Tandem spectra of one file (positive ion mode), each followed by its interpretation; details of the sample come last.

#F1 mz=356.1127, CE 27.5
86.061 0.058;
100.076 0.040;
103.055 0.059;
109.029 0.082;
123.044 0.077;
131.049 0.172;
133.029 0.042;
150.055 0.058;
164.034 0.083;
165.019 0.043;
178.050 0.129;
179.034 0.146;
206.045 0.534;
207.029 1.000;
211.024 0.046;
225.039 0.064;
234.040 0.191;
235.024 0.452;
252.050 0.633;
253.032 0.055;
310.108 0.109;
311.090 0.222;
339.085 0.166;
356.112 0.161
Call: C19H18NO6+; most likely C19H17NO6 as [M+H]+. No structure assigned. Estimated probability 0.96.
Peak assignments: 86.061 C4H8NO+; 100.076 C5H10NO+; 103.055 C8H7+; 109.029 C6H5O2+; 123.044 C7H7O2+; 131.049 C9H7O+; 133.029 C8H5O2+; 150.055 C8H8NO2+; 164.034 C8H6NO3+ loss of C11H12O3; 165.019 C8H5O4+ loss of C11H13NO2; 178.050 C9H8NO3+ loss of C10H10O3; 179.034 C9H7O4+ loss of C10H11NO2; 206.045 C10H8NO4+ loss of C9H10O2; 207.029 C10H7O5+ loss of C9H11NO; 211.024 C9H7O6+ loss of C10H11N; 225.039 C10H9O6+ loss of C9H9N; 234.040 C11H8NO5+ loss of C8H10O; 235.024 C11H7O6+ loss of C8H11N; 252.050 C11H10NO6+ loss of C8H8; 310.108 C18H16NO4+ loss of CH2O2; 356.112 C19H18NO6+ precursor

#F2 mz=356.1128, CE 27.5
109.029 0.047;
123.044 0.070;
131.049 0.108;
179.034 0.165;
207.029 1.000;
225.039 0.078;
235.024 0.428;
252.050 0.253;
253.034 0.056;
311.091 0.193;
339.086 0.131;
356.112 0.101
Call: Composition C19H18NO6+; not identified further. Estimated probability 0.99.
Peak assignments: 109.029 C6H5O2+; 123.044 C7H7O2+; 131.049 C9H7O+; 179.034 C9H7O4+ loss of C10H11NO2; 207.029 C10H7O5+ loss of C9H11NO; 225.039 C10H9O6+ loss of C9H9N; 235.024 C11H7O6+ loss of C8H11N; 252.050 C11H10NO6+ loss of C8H8; 311.091 C18H15O5+ loss of CH3NO; 339.086 C19H15O6+ loss of NH3; 356.112 C19H18NO6+ precursor

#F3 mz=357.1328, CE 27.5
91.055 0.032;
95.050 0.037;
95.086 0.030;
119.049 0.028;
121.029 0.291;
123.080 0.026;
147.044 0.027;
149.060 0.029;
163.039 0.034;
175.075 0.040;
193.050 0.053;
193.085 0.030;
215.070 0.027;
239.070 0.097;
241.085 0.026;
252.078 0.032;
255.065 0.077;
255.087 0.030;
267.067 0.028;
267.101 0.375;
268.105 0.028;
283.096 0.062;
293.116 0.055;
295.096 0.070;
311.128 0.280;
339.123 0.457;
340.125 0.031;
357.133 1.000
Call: C20H21O6+; most likely C20H20O6 as [M+H]+. No structure assigned. Estimated probability 0.90.
Peak assignments: 91.055 C7H7+; 95.050 C6H7O+; 95.086 C7H11+; 119.049 C8H7O+; 121.029 C7H5O2+; 123.080 C8H11O+; 147.044 C9H7O2+; 149.060 C9H9O2+; 163.039 C9H7O3+ loss of C11H14O3; 175.075 C11H11O2+ loss of C9H10O4; 193.050 C10H9O4+ loss of C10H12O2; 193.085 C11H13O3+ loss of C9H8O3; 215.070 C13H11O3+ loss of C7H10O3; 239.070 C15H11O3+ loss of C5H10O3; 241.085 C15H13O3+ loss of C5H8O3; 255.065 C15H11O4+ loss of C5H10O2; 255.087 C12H15O6+ loss of C8H6; 267.101 C17H15O3+ loss of C3H6O3; 283.096 C17H15O4+ loss of C3H6O2; 295.096 C18H15O4+ loss of C2H6O2; 311.128 C19H19O4+ loss of CH2O2; 339.123 C20H19O5+ loss of H2O; 357.133 C20H21O6+ precursor

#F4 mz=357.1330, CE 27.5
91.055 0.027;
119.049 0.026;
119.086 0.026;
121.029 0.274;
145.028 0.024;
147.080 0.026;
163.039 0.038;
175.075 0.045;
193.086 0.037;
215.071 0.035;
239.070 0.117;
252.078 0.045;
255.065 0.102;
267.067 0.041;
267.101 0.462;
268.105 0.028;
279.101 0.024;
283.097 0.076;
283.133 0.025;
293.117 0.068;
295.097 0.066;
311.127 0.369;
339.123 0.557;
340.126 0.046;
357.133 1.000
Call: C20H21O6+; most likely C20H20O6 as [M+H]+. No structure assigned. Estimated probability 0.90.
Peak assignments: 91.055 C7H7+; 119.049 C8H7O+; 119.086 C9H11+; 121.029 C7H5O2+; 145.028 C9H5O2+; 147.080 C10H11O+; 163.039 C9H7O3+ loss of C11H14O3; 175.075 C11H11O2+ loss of C9H10O4; 193.086 C11H13O3+ loss of C9H8O3; 215.071 C13H11O3+ loss of C7H10O3; 239.070 C15H11O3+ loss of C5H10O3; 255.065 C15H11O4+ loss of C5H10O2; 267.101 C17H15O3+ loss of C3H6O3; 279.101 C18H15O3+ loss of C2H6O3; 283.097 C17H15O4+ loss of C3H6O2; 283.133 C18H19O3+ loss of C2H2O3; 293.117 C19H17O3+ loss of CH2O2 + H2O; 295.097 C18H15O4+ loss of C2H6O2; 311.127 C19H19O4+ loss of CH2O2; 339.123 C20H19O5+ loss of H2O; 357.133 C20H21O6+ precursor

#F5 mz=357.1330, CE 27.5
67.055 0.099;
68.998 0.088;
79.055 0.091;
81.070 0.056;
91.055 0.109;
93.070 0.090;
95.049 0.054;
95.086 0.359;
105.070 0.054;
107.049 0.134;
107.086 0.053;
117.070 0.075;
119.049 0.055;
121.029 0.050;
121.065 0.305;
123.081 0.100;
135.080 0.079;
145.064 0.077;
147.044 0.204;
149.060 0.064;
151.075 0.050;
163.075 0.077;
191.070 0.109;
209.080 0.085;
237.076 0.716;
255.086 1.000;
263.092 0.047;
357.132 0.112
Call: Composition C20H21O6+; not identified further. Estimated probability 0.99.
Peak assignments: 67.055 C5H7+; 68.998 C3HO2+; 79.055 C6H7+; 81.070 C6H9+; 91.055 C7H7+; 93.070 C7H9+; 95.049 C6H7O+; 95.086 C7H11+; 105.070 C8H9+; 107.049 C7H7O+; 107.086 C8H11+; 117.070 C9H9+; 119.049 C8H7O+; 121.029 C7H5O2+; 121.065 C8H9O+; 123.081 C8H11O+; 135.080 C9H11O+; 145.064 C10H9O+; 147.044 C9H7O2+; 149.060 C9H9O2+; 151.075 C9H11O2+; 163.075 C10H11O2+ loss of C10H10O4; 191.070 C11H11O3+ loss of C9H10O3; 209.080 C11H13O4+ loss of C9H8O2; 237.076 C12H13O5+ loss of C8H8O; 255.086 C12H15O6+ loss of C8H6; 263.092 C14H15O5+ loss of C6H6O; 357.132 C20H21O6+ precursor

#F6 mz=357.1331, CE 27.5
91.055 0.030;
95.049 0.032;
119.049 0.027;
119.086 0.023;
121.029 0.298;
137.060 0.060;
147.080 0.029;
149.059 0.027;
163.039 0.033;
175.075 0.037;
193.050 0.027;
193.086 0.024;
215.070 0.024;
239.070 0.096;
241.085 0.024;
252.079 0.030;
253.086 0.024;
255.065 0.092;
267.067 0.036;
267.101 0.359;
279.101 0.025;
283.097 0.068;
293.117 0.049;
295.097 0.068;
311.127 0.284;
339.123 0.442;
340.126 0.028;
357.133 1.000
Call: Composition C20H21O6+; not identified further. Estimated probability 1.00.
Peak assignments: 91.055 C7H7+; 95.049 C6H7O+; 119.049 C8H7O+; 119.086 C9H11+; 121.029 C7H5O2+; 137.060 C8H9O2+; 147.080 C10H11O+; 149.059 C9H9O2+; 163.039 C9H7O3+ loss of C11H14O3; 175.075 C11H11O2+ loss of C9H10O4; 193.050 C10H9O4+ loss of C10H12O2; 193.086 C11H13O3+ loss of C9H8O3; 215.070 C13H11O3+ loss of C7H10O3; 239.070 C15H11O3+ loss of C5H10O3; 241.085 C15H13O3+ loss of C5H8O3; 253.086 C16H13O3+ loss of C4H8O3; 255.065 C15H11O4+ loss of C5H10O2; 267.101 C17H15O3+ loss of C3H6O3; 279.101 C18H15O3+ loss of C2H6O3; 283.097 C17H15O4+ loss of C3H6O2; 293.117 C19H17O3+ loss of CH2O2 + H2O; 295.097 C18H15O4+ loss of C2H6O2; 311.127 C19H19O4+ loss of CH2O2; 339.123 C20H19O5+ loss of H2O; 357.133 C20H21O6+ precursor

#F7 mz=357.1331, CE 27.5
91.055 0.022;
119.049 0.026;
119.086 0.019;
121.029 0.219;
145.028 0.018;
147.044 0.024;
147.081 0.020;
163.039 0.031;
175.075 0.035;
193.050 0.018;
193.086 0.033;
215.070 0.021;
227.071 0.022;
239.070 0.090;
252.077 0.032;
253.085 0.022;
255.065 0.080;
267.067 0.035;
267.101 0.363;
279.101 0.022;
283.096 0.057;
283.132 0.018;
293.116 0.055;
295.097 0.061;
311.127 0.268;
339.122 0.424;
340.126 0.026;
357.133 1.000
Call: C20H21O6+; most likely C20H20O6 as [M+H]+. No structure assigned. Estimated probability 0.90.
Peak assignments: 91.055 C7H7+; 119.049 C8H7O+; 119.086 C9H11+; 121.029 C7H5O2+; 145.028 C9H5O2+; 147.044 C9H7O2+; 147.081 C10H11O+; 163.039 C9H7O3+ loss of C11H14O3; 175.075 C11H11O2+ loss of C9H10O4; 193.050 C10H9O4+ loss of C10H12O2; 193.086 C11H13O3+ loss of C9H8O3; 215.070 C13H11O3+ loss of C7H10O3; 227.071 C14H11O3+ loss of C6H10O3; 239.070 C15H11O3+ loss of C5H10O3; 255.065 C15H11O4+ loss of C5H10O2; 267.101 C17H15O3+ loss of C3H6O3; 283.096 C17H15O4+ loss of C3H6O2; 295.097 C18H15O4+ loss of C2H6O2; 311.127 C19H19O4+ loss of CH2O2; 339.122 C20H19O5+ loss of H2O; 357.133 C20H21O6+ precursor

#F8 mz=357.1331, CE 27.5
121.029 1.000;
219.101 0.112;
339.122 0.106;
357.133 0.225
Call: Composition C20H21O6+; not identified further. Estimated probability 0.98.
Peak assignments: 121.029 C7H5O2+; 219.101 C13H15O3+ loss of C7H6O3; 339.122 C20H19O5+ loss of H2O; 357.133 C20H21O6+ precursor

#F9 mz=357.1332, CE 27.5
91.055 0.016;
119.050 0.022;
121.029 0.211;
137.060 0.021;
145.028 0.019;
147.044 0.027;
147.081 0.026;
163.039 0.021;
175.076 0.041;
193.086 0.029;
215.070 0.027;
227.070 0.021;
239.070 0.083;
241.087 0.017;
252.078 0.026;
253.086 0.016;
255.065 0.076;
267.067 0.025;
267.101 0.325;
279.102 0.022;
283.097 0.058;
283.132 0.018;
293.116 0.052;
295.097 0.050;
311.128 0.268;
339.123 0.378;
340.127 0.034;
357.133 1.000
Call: Composition C20H21O6+; not identified further. Estimated probability 1.00.
Peak assignments: 91.055 C7H7+; 119.050 C8H7O+; 121.029 C7H5O2+; 137.060 C8H9O2+; 145.028 C9H5O2+; 147.044 C9H7O2+; 147.081 C10H11O+; 163.039 C9H7O3+ loss of C11H14O3; 175.076 C11H11O2+ loss of C9H10O4; 193.086 C11H13O3+ loss of C9H8O3; 215.070 C13H11O3+ loss of C7H10O3; 227.070 C14H11O3+ loss of C6H10O3; 239.070 C15H11O3+ loss of C5H10O3; 241.087 C15H13O3+ loss of C5H8O3; 253.086 C16H13O3+ loss of C4H8O3; 255.065 C15H11O4+ loss of C5H10O2; 267.101 C17H15O3+ loss of C3H6O3; 279.102 C18H15O3+ loss of C2H6O3; 283.097 C17H15O4+ loss of C3H6O2; 283.132 C18H19O3+ loss of C2H2O3; 295.097 C18H15O4+ loss of C2H6O2; 311.128 C19H19O4+ loss of CH2O2; 339.123 C20H19O5+ loss of H2O; 357.133 C20H21O6+ precursor

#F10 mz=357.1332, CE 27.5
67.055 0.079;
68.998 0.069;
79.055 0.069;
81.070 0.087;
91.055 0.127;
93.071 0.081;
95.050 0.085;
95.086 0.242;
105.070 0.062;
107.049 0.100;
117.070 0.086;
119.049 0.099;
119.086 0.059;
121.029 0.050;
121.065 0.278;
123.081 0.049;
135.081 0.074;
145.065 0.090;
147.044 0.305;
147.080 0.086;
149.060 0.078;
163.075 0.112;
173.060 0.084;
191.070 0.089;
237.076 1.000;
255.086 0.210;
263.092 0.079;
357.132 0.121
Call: Composition C20H21O6+; not identified further. Estimated probability 0.99.
Peak assignments: 67.055 C5H7+; 68.998 C3HO2+; 79.055 C6H7+; 81.070 C6H9+; 91.055 C7H7+; 93.071 C7H9+; 95.050 C6H7O+; 95.086 C7H11+; 105.070 C8H9+; 107.049 C7H7O+; 117.070 C9H9+; 119.049 C8H7O+; 119.086 C9H11+; 121.029 C7H5O2+; 121.065 C8H9O+; 123.081 C8H11O+; 135.081 C9H11O+; 145.065 C10H9O+; 147.044 C9H7O2+; 147.080 C10H11O+; 149.060 C9H9O2+; 163.075 C10H11O2+ loss of C10H10O4; 173.060 C11H9O2+ loss of C9H12O4; 191.070 C11H11O3+ loss of C9H10O3; 237.076 C12H13O5+ loss of C8H8O; 255.086 C12H15O6+ loss of C8H6; 263.092 C14H15O5+ loss of C6H6O; 357.132 C20H21O6+ precursor

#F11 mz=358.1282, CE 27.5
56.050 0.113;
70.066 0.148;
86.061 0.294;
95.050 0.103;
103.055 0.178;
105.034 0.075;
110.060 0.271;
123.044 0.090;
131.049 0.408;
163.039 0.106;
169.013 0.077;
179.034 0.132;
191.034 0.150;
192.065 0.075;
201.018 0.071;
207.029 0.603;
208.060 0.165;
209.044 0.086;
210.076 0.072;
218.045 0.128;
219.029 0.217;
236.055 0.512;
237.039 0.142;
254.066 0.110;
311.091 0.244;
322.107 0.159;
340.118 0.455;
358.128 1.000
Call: C19H20NO6+; most likely C19H19NO6 as [M+H]+. No structure assigned. Estimated probability 0.96.
Peak assignments: 56.050 C3H6N+; 70.066 C4H8N+; 86.061 C4H8NO+; 95.050 C6H7O+; 103.055 C8H7+; 105.034 C7H5O+; 110.060 C6H8NO+; 123.044 C7H7O2+; 131.049 C9H7O+; 163.039 C9H7O3+ loss of C10H13NO3; 169.013 C7H5O5+ loss of C12H15NO; 179.034 C9H7O4+ loss of C10H13NO2; 191.034 C10H7O4+ loss of C9H13NO2; 192.065 C10H10NO3+ loss of C9H10O3; 207.029 C10H7O5+ loss of C9H13NO; 208.060 C10H10NO4+ loss of C9H10O2; 210.076 C10H12NO4+ loss of C9H8O2; 218.045 C11H8NO4+ loss of C8H12O2; 219.029 C11H7O5+ loss of C8H13NO; 236.055 C11H10NO5+ loss of C8H10O; 237.039 C11H9O6+ loss of C8H11N; 254.066 C11H12NO6+ loss of C8H8; 311.091 C18H15O5+ loss of CH5NO; 322.107 C19H16NO4+ loss of 2 H2O; 340.118 C19H18NO5+ loss of H2O; 358.128 C19H20NO6+ precursor

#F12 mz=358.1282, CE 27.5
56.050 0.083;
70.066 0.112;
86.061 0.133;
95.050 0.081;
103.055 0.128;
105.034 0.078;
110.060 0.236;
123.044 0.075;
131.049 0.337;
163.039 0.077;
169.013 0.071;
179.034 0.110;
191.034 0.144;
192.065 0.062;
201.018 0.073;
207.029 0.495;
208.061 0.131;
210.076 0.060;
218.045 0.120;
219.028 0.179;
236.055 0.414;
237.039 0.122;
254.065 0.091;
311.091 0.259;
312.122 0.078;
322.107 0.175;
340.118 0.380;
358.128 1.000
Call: C19H20NO6+; most likely C19H19NO6 as [M+H]+. No structure assigned. Estimated probability 0.96.
Peak assignments: 56.050 C3H6N+; 70.066 C4H8N+; 86.061 C4H8NO+; 95.050 C6H7O+; 103.055 C8H7+; 105.034 C7H5O+; 110.060 C6H8NO+; 123.044 C7H7O2+; 131.049 C9H7O+; 163.039 C9H7O3+ loss of C10H13NO3; 169.013 C7H5O5+ loss of C12H15NO; 179.034 C9H7O4+ loss of C10H13NO2; 191.034 C10H7O4+ loss of C9H13NO2; 192.065 C10H10NO3+ loss of C9H10O3; 207.029 C10H7O5+ loss of C9H13NO; 208.061 C10H10NO4+ loss of C9H10O2; 210.076 C10H12NO4+ loss of C9H8O2; 218.045 C11H8NO4+ loss of C8H12O2; 219.028 C11H7O5+ loss of C8H13NO; 236.055 C11H10NO5+ loss of C8H10O; 237.039 C11H9O6+ loss of C8H11N; 254.065 C11H12NO6+ loss of C8H8; 322.107 C19H16NO4+ loss of 2 H2O; 340.118 C19H18NO5+ loss of H2O; 358.128 C19H20NO6+ precursor

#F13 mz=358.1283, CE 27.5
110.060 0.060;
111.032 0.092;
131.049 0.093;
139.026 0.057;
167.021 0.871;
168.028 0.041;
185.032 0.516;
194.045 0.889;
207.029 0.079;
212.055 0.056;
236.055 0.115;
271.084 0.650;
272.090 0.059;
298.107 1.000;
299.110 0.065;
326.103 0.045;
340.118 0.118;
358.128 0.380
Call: C19H20NO6+; most likely C19H19NO6 as [M+H]+. No structure assigned. Estimated probability 0.77.
Peak assignments: 110.060 C6H8NO+; 131.049 C9H7O+; 167.021 C7H5NO4+•; 185.032 C7H7NO5+•; 194.045 C9H8NO4+ loss of C10H12O2; 207.029 C10H7O5+ loss of C9H13NO; 212.055 C9H10NO5+ loss of C10H10O; 236.055 C11H10NO5+ loss of C8H10O; 271.084 C15H13NO4+•; 298.107 C17H16NO4+ loss of C2H4O2; 326.103 C18H16NO5+ loss of CH4O; 340.118 C19H18NO5+ loss of H2O; 358.128 C19H20NO6+ precursor

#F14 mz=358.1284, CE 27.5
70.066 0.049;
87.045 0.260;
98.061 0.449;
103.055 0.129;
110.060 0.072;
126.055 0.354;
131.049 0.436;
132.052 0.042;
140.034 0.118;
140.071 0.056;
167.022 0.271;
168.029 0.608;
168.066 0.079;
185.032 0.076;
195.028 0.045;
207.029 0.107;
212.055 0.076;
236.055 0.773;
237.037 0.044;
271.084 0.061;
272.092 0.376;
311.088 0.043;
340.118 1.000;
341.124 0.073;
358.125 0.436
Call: Formula only (level 4): C19H19NO6, [M+H]+.
Peak assignments: 70.066 C4H8N+; 87.045 C4H7O2+; 98.061 C5H8NO+; 103.055 C8H7+; 110.060 C6H8NO+; 126.055 C6H8NO2+; 131.049 C9H7O+; 140.034 C6H6NO3+; 140.071 C7H10NO2+; 167.022 C7H5NO4+•; 168.029 C7H6NO4+ loss of C12H14O2; 168.066 C8H10NO3+ loss of C11H10O3; 207.029 C10H7O5+ loss of C9H13NO; 236.055 C11H10NO5+ loss of C8H10O; 272.092 C15H14NO4+ loss of C4H6O2; 340.118 C19H18NO5+ loss of H2O; 358.125 C19H20NO6+ precursor

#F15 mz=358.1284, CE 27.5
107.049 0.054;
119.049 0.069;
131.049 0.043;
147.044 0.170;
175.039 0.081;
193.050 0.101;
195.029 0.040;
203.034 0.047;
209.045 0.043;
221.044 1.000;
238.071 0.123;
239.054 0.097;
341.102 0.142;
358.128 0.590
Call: Composition C19H20NO6+; not identified further. Estimated probability 1.00.
Peak assignments: 107.049 C7H7O+; 119.049 C8H7O+; 131.049 C9H7O+; 147.044 C9H7O2+; 175.039 C10H7O3+ loss of C9H13NO3; 193.050 C10H9O4+ loss of C9H11NO2; 195.029 C9H7O5+ loss of C10H13NO; 203.034 C11H7O4+ loss of C8H13NO2; 209.045 C10H9O5+ loss of C9H11NO; 221.044 C11H9O5+ loss of C8H11NO; 238.071 C11H12NO5+ loss of C8H8O; 239.054 C11H11O6+ loss of C8H9N; 341.102 C19H17O6+ loss of NH3; 358.128 C19H20NO6+ precursor

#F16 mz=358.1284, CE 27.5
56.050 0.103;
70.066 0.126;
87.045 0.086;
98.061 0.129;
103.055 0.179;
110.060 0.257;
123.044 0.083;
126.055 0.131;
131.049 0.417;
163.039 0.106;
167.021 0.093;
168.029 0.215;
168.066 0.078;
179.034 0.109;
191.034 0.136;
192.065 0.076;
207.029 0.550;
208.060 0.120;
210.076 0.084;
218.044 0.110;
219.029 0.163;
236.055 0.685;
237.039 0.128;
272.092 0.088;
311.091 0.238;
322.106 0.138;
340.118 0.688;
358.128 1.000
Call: C19H20NO6+; most likely C19H19NO6 as [M+H]+. No structure assigned. Estimated probability 0.96.
Peak assignments: 56.050 C3H6N+; 70.066 C4H8N+; 87.045 C4H7O2+; 98.061 C5H8NO+; 103.055 C8H7+; 110.060 C6H8NO+; 123.044 C7H7O2+; 126.055 C6H8NO2+; 131.049 C9H7O+; 163.039 C9H7O3+ loss of C10H13NO3; 167.021 C7H5NO4+•; 168.029 C7H6NO4+ loss of C12H14O2; 168.066 C8H10NO3+ loss of C11H10O3; 179.034 C9H7O4+ loss of C10H13NO2; 191.034 C10H7O4+ loss of C9H13NO2; 192.065 C10H10NO3+ loss of C9H10O3; 207.029 C10H7O5+ loss of C9H13NO; 208.060 C10H10NO4+ loss of C9H10O2; 210.076 C10H12NO4+ loss of C9H8O2; 218.044 C11H8NO4+ loss of C8H12O2; 219.029 C11H7O5+ loss of C8H13NO; 236.055 C11H10NO5+ loss of C8H10O; 237.039 C11H9O6+ loss of C8H11N; 272.092 C15H14NO4+ loss of C4H6O2; 311.091 C18H15O5+ loss of CH5NO; 340.118 C19H18NO5+ loss of H2O; 358.128 C19H20NO6+ precursor

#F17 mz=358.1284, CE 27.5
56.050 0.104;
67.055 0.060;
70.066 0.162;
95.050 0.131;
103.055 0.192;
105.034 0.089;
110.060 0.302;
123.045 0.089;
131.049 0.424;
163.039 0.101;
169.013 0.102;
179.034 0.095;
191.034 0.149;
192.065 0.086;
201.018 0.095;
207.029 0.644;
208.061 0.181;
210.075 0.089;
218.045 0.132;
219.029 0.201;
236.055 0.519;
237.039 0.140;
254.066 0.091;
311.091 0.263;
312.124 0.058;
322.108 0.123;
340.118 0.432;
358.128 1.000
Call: C19H20NO6+; most likely C19H19NO6 as [M+H]+. No structure assigned. Estimated probability 0.96.
Peak assignments: 56.050 C3H6N+; 67.055 C5H7+; 70.066 C4H8N+; 95.050 C6H7O+; 103.055 C8H7+; 105.034 C7H5O+; 110.060 C6H8NO+; 123.045 C7H7O2+; 131.049 C9H7O+; 163.039 C9H7O3+ loss of C10H13NO3; 169.013 C7H5O5+ loss of C12H15NO; 179.034 C9H7O4+ loss of C10H13NO2; 191.034 C10H7O4+ loss of C9H13NO2; 192.065 C10H10NO3+ loss of C9H10O3; 207.029 C10H7O5+ loss of C9H13NO; 208.061 C10H10NO4+ loss of C9H10O2; 210.075 C10H12NO4+ loss of C9H8O2; 218.045 C11H8NO4+ loss of C8H12O2; 219.029 C11H7O5+ loss of C8H13NO; 236.055 C11H10NO5+ loss of C8H10O; 237.039 C11H9O6+ loss of C8H11N; 254.066 C11H12NO6+ loss of C8H8; 311.091 C18H15O5+ loss of CH5NO; 312.124 C18H18NO4+ loss of CH2O2; 322.108 C19H16NO4+ loss of 2 H2O; 340.118 C19H18NO5+ loss of H2O; 358.128 C19H20NO6+ precursor

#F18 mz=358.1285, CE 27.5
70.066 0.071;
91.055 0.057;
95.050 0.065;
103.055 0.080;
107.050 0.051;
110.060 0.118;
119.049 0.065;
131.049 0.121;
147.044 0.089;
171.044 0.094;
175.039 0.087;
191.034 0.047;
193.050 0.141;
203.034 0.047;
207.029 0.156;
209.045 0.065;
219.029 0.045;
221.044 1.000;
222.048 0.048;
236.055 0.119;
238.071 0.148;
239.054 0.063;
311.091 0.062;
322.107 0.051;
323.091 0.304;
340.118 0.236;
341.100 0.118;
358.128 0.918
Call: Composition C19H20NO6+; not identified further. Estimated probability 1.00.
Peak assignments: 70.066 C4H8N+; 91.055 C7H7+; 95.050 C6H7O+; 103.055 C8H7+; 107.050 C7H7O+; 110.060 C6H8NO+; 119.049 C8H7O+; 131.049 C9H7O+; 147.044 C9H7O2+; 171.044 C11H7O2+ loss of C8H13NO4; 175.039 C10H7O3+ loss of C9H13NO3; 191.034 C10H7O4+ loss of C9H13NO2; 193.050 C10H9O4+ loss of C9H11NO2; 203.034 C11H7O4+ loss of C8H13NO2; 207.029 C10H7O5+ loss of C9H13NO; 209.045 C10H9O5+ loss of C9H11NO; 219.029 C11H7O5+ loss of C8H13NO; 221.044 C11H9O5+ loss of C8H11NO; 236.055 C11H10NO5+ loss of C8H10O; 238.071 C11H12NO5+ loss of C8H8O; 311.091 C18H15O5+ loss of CH5NO; 322.107 C19H16NO4+ loss of 2 H2O; 323.091 C19H15O5+ loss of H2O + NH3; 340.118 C19H18NO5+ loss of H2O; 358.128 C19H20NO6+ precursor

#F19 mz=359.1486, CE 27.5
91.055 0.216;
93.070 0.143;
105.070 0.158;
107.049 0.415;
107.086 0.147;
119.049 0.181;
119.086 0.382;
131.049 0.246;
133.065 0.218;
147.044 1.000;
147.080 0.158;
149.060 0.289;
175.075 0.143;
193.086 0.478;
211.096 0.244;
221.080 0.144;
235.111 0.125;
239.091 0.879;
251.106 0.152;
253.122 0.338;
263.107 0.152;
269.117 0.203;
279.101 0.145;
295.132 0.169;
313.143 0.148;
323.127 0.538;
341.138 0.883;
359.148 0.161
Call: Composition C20H23O6+; not identified further. Estimated probability 1.00.
Peak assignments: 91.055 C7H7+; 93.070 C7H9+; 105.070 C8H9+; 107.049 C7H7O+; 107.086 C8H11+; 119.049 C8H7O+; 119.086 C9H11+; 131.049 C9H7O+; 133.065 C9H9O+; 147.044 C9H7O2+; 147.080 C10H11O+; 149.060 C9H9O2+; 175.075 C11H11O2+ loss of C9H12O4; 193.086 C11H13O3+ loss of C9H10O3; 211.096 C11H15O4+ loss of C9H8O2; 235.111 C17H15O+ loss of C3H8O5; 239.091 C12H15O5+ loss of C8H8O; 251.106 C17H15O2+ loss of C3H8O4; 253.122 C17H17O2+ loss of C3H6O4; 263.107 C18H15O2+ loss of C2H8O4; 269.117 C17H17O3+ loss of C3H6O3; 279.101 C18H15O3+ loss of C2H8O3; 295.132 C19H19O3+ loss of CH2O2 + H2O; 313.143 C19H21O4+ loss of CH2O2; 323.127 C20H19O4+ loss of 2 H2O; 341.138 C20H21O5+ loss of H2O; 359.148 C20H23O6+ precursor

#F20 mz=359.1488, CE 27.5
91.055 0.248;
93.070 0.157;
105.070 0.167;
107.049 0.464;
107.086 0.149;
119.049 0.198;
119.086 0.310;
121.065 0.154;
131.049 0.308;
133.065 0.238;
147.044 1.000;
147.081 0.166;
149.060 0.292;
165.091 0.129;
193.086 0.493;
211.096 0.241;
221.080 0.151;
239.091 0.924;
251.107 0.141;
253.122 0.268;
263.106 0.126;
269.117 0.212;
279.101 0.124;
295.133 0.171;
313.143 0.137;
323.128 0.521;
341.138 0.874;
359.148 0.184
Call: Composition C20H23O6+; not identified further. Estimated probability 1.00.
Peak assignments: 91.055 C7H7+; 93.070 C7H9+; 105.070 C8H9+; 107.049 C7H7O+; 107.086 C8H11+; 119.049 C8H7O+; 119.086 C9H11+; 121.065 C8H9O+; 131.049 C9H7O+; 133.065 C9H9O+; 147.044 C9H7O2+; 147.081 C10H11O+; 149.060 C9H9O2+; 165.091 C10H13O2+ loss of C10H10O4; 193.086 C11H13O3+ loss of C9H10O3; 211.096 C11H15O4+ loss of C9H8O2; 239.091 C12H15O5+ loss of C8H8O; 251.107 C17H15O2+ loss of C3H8O4; 253.122 C17H17O2+ loss of C3H6O4; 269.117 C17H17O3+ loss of C3H6O3; 279.101 C18H15O3+ loss of C2H8O3; 295.133 C19H19O3+ loss of CH2O2 + H2O; 313.143 C19H21O4+ loss of CH2O2; 323.128 C20H19O4+ loss of 2 H2O; 341.138 C20H21O5+ loss of H2O; 359.148 C20H23O6+ precursor

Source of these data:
Organism listed for the study: Scutellaria barbata
Mass spectrometer: Q Exactive
Data set: Reference metabolome of Scutellaria barbata, several tissues, redundant spectra removed
